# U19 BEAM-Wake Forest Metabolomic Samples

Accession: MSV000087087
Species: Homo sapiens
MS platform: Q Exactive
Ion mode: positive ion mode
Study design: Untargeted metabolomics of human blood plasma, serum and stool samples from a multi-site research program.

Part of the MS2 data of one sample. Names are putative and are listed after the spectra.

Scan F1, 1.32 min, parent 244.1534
ABUNDANT [25-100%] | 85.0285 [C4H5O2+]
LESS ABUNDANT [5-25%] | 83.0494 [C5H7O+]	185.0813 [C9H13O4+ (C3H9N lost)]	244.1543 [C12H22NO4+ precursor]
LOW ABUNDANCE [0-5%] | 53.9170	60.0813 [C3H10N+]	61.9035	78.0131	86.0319	91.8888	101.0600 [C5H9O2+]	186.0843
Scan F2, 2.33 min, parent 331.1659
ABUNDANT [25-100%] | 239.1177 [C15H15N2O+ (C3H8O3 lost)]	254.1176 [C16H16NO2+ (C2H7NO2 lost)]
LESS ABUNDANT [5-25%] | 224.1077 [C15H14NO+]	255.1219	271.1448 [C16H19N2O2+ (C2H4O2 lost)]	281.1291 [C17H17N2O2+ (CH6O2 lost)]	282.1124 [C17H16NO3+ (CH7NO lost)]	283.1171	296.1290 [C18H18NO3+ (H2O + NH3 lost)]	299.1398 [C17H19N2O3+ (CH4O lost)]	314.1398 [C18H20NO4+ (NH3 lost)]	331.1650 [C18H23N2O4+ precursor]
LOW ABUNDANCE [0-5%] | 225.1116	268.1338 [C17H18NO2+ (CH5NO2 lost)]
Scan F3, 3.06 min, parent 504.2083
ABUNDANT [25-100%] | 197.0815 [C10H13O4+]	293.1385 [C16H21O5+]
LESS ABUNDANT [5-25%] | 156.1485	198.0850	294.1421	295.1445	297.0079	354.2011	396.2762
LOW ABUNDANCE [0-5%] | 72.0814	235.0867
Scan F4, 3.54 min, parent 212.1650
ABUNDANT [25-100%] | 83.0856 [C6H11+]	88.0758	121.1015 [C9H13+ (C3H9NO2 lost)]	137.0965 [C9H13O+ (C3H9NO lost)]	149.1328 [C11H17+ (CH5NO2 lost)]	177.1279 [C12H17O+ (H2O + NH3 lost)]	195.1385 [C12H19O2+ (NH3 lost)]
LESS ABUNDANT [5-25%] | 67.0546 [C5H7+]	107.0856 [C8H11+]	109.1014 [C8H13+]	111.0806 [C7H11O+]	135.1172 [C10H15+ (C2H7NO2 lost)]	159.1170 [C12H15+ (2 H2O + NH3 lost)]	212.1649 [C12H22NO2+ precursor]
Scan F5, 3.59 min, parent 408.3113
ABUNDANT [25-100%] | 100.0757 [C5H10NO+]	145.1014 [C11H13+]	159.1168 [C12H15+]	209.1327 [C16H17+]	227.1432	319.2420 [C24H31+ (H11NO4 lost)]	337.2526 [C24H33O+ (H9NO3 lost)]	354.2790 [C24H36NO+ (3 H2O lost)]	355.2827
LESS ABUNDANT [5-25%] | 161.1326 [C12H17+]	199.1488 [C15H19+]	320.2450	338.2567	372.2895 [C24H38NO2+ (2 H2O lost)]
Scan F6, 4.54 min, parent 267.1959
ABUNDANT [25-100%] | 57.0704 [C4H9+]	95.0855 [C7H11+]	209.1176 [C12H17O3+ (C4H10 lost)]	249.1850 [C16H25O2+ (H2O lost)]	267.1955 [C16H27O3+ precursor]
LESS ABUNDANT [5-25%] | 69.0703 [C5H9+]	71.0859 [C5H11+]	81.0703 [C6H9+]	83.0858 [C6H11+]	109.1016 [C8H13+]	121.1015 [C9H13+]	135.1173 [C10H15+]	137.0968 [C9H13O+]	251.1279
Scan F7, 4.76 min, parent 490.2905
ABUNDANT [25-100%] | 104.1071 [C5H14NO+]
LESS ABUNDANT [5-25%] | 74.0969 [C4H12N+]	86.0967 [C5H12N+]	90.9767	105.1104	146.9825 [C2H5NaO4P+]	285.2430 [C17H33O3+]	431.2161
LOW ABUNDANCE [0-5%] | 85.8858	143.9346	147.0779	176.0768	342.1866	358.4442
Scan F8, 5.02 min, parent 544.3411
ABUNDANT [25-100%] | 184.0738 [C5H15NO4P+]
LESS ABUNDANT [5-25%] | 86.0965 [C5H12N+]	104.1072 [C5H14NO+]	125.0001 [C2H6O4P+]	167.9798	185.0772	485.2043
LOW ABUNDANCE [0-5%] | 60.0812	105.1103	124.9378	341.3853	377.1413	394.2413	457.2202
Scan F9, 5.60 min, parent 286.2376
ABUNDANT [25-100%] | 57.0703 [C4H9+]	69.0702 [C5H9+]	76.0396 [C2H6NO2+]	81.0700 [C6H9+]	95.0857 [C7H11+]	109.1014 [C8H13+]
LESS ABUNDANT [5-25%] | 71.0859 [C5H11+]	83.0857 [C6H11+]	85.1014 [C6H13+]	90.9767	97.1013 [C7H13+]	123.1170 [C9H15+]	201.0551	269.2108 [C16H29O3+ (NH3 lost)]
Scan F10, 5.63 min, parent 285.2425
ABUNDANT [25-100%] | 69.0702 [C5H9+]	81.0701 [C6H9+]	83.0857 [C6H11+]	95.0856 [C7H11+]	109.1014 [C8H13+]	111.1171 [C8H15+]	123.1170 [C9H15+]	137.1328 [C10H17+]	149.1328 [C11H17+]	191.1798 [C14H23+ (C3H10O3 lost)]	233.2268	269.2478
LESS ABUNDANT [5-25%] | 80.9481	127.1120 [C8H15O+]
Scan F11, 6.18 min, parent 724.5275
ABUNDANT [25-100%] | 67.0546 [C5H7+]	79.0545 [C6H7+]	81.0701 [C6H9+]	86.0966 [C5H12N+]	91.0543 [C7H7+]	93.0700 [C7H9+]	95.0856 [C7H11+]	105.0700 [C8H9+]	119.0859 [C9H11+]	121.1014 [C9H13+]	133.1016 [C10H13+]	146.9821	361.2738 [C23H37O3+]	364.2614 [C18H39NO4P+]
Scan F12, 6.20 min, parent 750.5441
ABUNDANT [25-100%] | 57.0704	67.0546 [C5H7+]	69.0702	71.0858	79.0544 [C6H7+]	81.0701 [C6H9+]	91.0543 [C7H7+]	93.0700 [C7H9+]	95.0856 [C7H11+]	105.0701 [C8H9+]	119.0858 [C9H11+]	361.2740 [C23H37O3+]	387.2898 [C25H39O3+]	390.2769 [C20H41NO4P+]
Scan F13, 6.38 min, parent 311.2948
ABUNDANT [25-100%] | 69.0702 [C5H9+]	81.0702 [C6H9+]	83.0858 [C6H11+]	90.9767	95.0857 [C7H11+]	97.1013 [C7H13+]	109.1014 [C8H13+]	111.1169 [C8H15+]	123.0418	123.1171 [C9H15+]	135.1173 [C10H15+]	149.1329 [C11H17+]	181.0839	184.8898
Scan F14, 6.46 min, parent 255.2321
ABUNDANT [25-100%] | 57.0704 [C4H9+]	69.0702 [C5H9+]	71.0858 [C5H11+]	81.0700 [C6H9+]	83.0857 [C6H11+]	88.0758	95.0856 [C7H11+]	97.0649 [C6H9O+]	97.1013 [C7H13+]	121.1014 [C9H13+]	135.1171 [C10H15+]	149.1326	167.0857	219.2108 [C16H27+ (2 H2O lost)]
Scan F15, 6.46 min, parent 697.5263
ABUNDANT [25-100%] | 86.0965 [C5H12N+]	146.9821 [C2H5NaO4P+]	514.4605 [C32H61NNaO2+]
LESS ABUNDANT [5-25%] | 71.0733	87.0998	91.8880	515.4638	638.4516 [C34H66NNaO6P+ (C3H9N lost)]
LOW ABUNDANCE [0-5%] | 67.0546 [C5H7+]	69.0702	97.1016	280.2635	639.4550	697.5288 [C37H75N2NaO6P+ precursor]
Scan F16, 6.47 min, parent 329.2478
ABUNDANT [25-100%] | 121.1015 [C9H13+]	329.2477 [C22H33O2+ precursor]
LESS ABUNDANT [5-25%] | 67.0546 [C5H7+]	81.0701 [C6H9+]	93.0699 [C7H9+]	95.0856 [C7H11+]	107.0857 [C8H11+]	109.1014 [C8H13+]	119.0858 [C9H11+]	131.0860 [C10H11+]	133.1015 [C10H13+]	135.1172 [C10H15+]	161.1324 [C12H17+]	173.1329 [C13H17+]
Scan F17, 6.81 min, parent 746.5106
ABUNDANT [25-100%] | 184.0738 [C5H15NO4P+]
LESS ABUNDANT [5-25%] | 60.0813 [C3H10N+]	67.0547 [C5H7+]	79.0545 [C6H7+]	81.0700 [C6H9+]	86.0965 [C5H12N+]	91.0544 [C7H7+]	91.8883	95.0855 [C7H11+]	120.9664	164.0084	185.0774
LOW ABUNDANCE [0-5%] | 57.0704 [C4H9+]	125.0003 [C2H6O4P+]
Scan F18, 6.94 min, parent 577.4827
ABUNDANT [25-100%] | 69.0702 [C5H9+]	81.0701 [C6H9+]	83.0857 [C6H11+]	95.0856 [C7H11+]	97.1014 [C7H13+]	105.0700 [C8H9+]	119.0858 [C9H11+]	121.1014 [C9H13+]	123.1171 [C9H15+]	147.1171 [C11H15+]	165.1275 [C11H17O+]
LESS ABUNDANT [5-25%] | 67.0546 [C5H7+]	107.0857 [C8H11+]	109.1015 [C8H13+]
Scan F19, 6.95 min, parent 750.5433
ABUNDANT [25-100%] | 67.0546 [C5H7+]	69.0702 [C5H9+]	79.0544 [C6H7+]	81.0700 [C6H9+]	91.0543 [C7H7+]	93.0700 [C7H9+]	95.0856 [C7H11+]	105.0700 [C8H9+]	119.0858 [C9H11+]	121.1014 [C9H13+]	133.1015 [C10H13+]	361.2741 [C23H37O3+]	387.2892 [C25H39O3+]	390.2767 [C20H41NO4P+]

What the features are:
F1 (244.1534): Fragments are those of a acylcarnitine. Mass fits CAR 5:1, C12H21NO4, as [M+H]+. The chain is known only by its carbons and double bonds.
F2 (331.1659): Likely formula C18H22N2O4 ([M+H]+, ion C18H23N2O4+).
F3 (504.2083): Likely formula C22H30O12 ([M+NH4]+, ion C22H34NO12+).
F4 (212.1650): Ion formula C12H22NO2+; adduct and structure open.
F5 (408.3113): Ion formula C24H42NO4+; adduct and structure open. Likely class: Steroids and steroid derivatives.
F6 (267.1959): Best ion formula, uncertain: C16H27O3+.
F7 (490.2905): Lipid LPC 14:0 (C22H46NO7P, [M+Na]+); chains and positions are not fixed.
F8 (544.3411): Fragments are those of a lysophosphatidylcholine. Mass fits LPC 20:4, C28H50NO7P, as [M+H]+.
F9 (286.2376): Ion formula C16H32NO3+; adduct and structure open. Likely class: Carboxylic acids and derivatives.
F10 (285.2425): Best ion formula, uncertain: C17H33O3+.
F11 (724.5275): Ion formula C41H75NO7P+; adduct and structure open. Likely class: Glycerophospholipids.
F12 (750.5441): C43H76NO7P, [M+H]+: PE O-38:6 or an isomer (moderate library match). Only the total of carbons and double bonds is known. (ether phosphatidylethanolamine)
F13 (311.2948): Ion formula C20H39O2+; adduct and structure open.
F14 (255.2321): Ion formula C16H31O2+; adduct and structure open.
F15 (697.5263): Lipid SM 32:1;O2 (C37H75N2O6P, [M+Na]+); chains and positions are not fixed.
F16 (329.2478): [M+H]+ of FA 22:6, C22H32O2; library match, given at the level the spectrum supports.
F17 (746.5106): Level 4: C43H73NO7P+.
F18 (577.4827): Precursor ion composition C36H65O5+; no structure assigned.
F19 (750.5433): Ion formula C43H77NO7P+; adduct and structure open. Likely class: Glycerophospholipids.
